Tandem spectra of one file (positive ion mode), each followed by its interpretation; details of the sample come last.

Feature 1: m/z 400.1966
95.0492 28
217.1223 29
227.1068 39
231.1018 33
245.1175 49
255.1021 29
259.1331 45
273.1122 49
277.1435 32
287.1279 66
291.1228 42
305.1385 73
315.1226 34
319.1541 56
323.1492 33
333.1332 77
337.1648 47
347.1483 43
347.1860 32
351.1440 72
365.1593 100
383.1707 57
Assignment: Fragments: 383.1707 C19H27O8+, 365.1593 C19H25O7+, 351.1440 C18H23O7+, 333.1332 C18H21O6+, 305.1385 C17H21O5+, 287.1279 C17H19O4+. C19H30NO8+; most likely C19H26O8 as [M+NH4]+. No structure assigned. Confidence 0.98. RT 6.8 min.

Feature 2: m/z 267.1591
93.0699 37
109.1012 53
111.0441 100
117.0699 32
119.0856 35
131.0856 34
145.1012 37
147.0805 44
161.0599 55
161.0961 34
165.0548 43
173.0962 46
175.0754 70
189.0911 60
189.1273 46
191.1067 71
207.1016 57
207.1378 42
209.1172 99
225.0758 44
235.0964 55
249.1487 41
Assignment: Peaks explained: 209.1172 C12H17O3+, 191.1067 C12H15O2+, 111.0441 C6H7O2+. Ion formula C15H23O4+; adduct and structure open. Confidence 1.00. RT 6.8 min.

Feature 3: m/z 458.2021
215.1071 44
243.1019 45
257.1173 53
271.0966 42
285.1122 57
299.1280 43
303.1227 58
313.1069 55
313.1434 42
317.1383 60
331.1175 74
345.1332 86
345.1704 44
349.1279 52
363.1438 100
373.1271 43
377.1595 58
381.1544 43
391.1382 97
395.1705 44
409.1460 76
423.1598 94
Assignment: Ion formula C21H32NO10+; adduct and structure open. Confidence 1.00. RT 6.8 min.

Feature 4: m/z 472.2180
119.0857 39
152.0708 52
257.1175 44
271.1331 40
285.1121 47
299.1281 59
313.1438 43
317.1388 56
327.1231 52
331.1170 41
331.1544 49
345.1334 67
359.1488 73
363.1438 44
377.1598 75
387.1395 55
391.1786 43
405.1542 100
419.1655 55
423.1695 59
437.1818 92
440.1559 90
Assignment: Ion formula C22H34NO10+; adduct and structure open. Confidence 0.99. RT 6.8 min.

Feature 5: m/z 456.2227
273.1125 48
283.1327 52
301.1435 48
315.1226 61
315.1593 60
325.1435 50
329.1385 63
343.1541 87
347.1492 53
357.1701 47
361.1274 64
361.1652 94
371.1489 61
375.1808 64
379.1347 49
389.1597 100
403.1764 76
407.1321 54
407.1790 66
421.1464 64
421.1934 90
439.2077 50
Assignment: Fragments: 403.1764 C22H27O7+, 389.1597 C21H25O7+, 361.1652 C20H25O6+, 343.1541 C20H23O5+. C22H34NO9+; most likely C22H30O9 as [M+NH4]+. No structure assigned. Confidence 0.98. RT 6.8 min.

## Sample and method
Instrument: Q Exactive
Run type: standard
Material: DOM standard
Data set: Moorea2021 Diel PearlJam Recharge
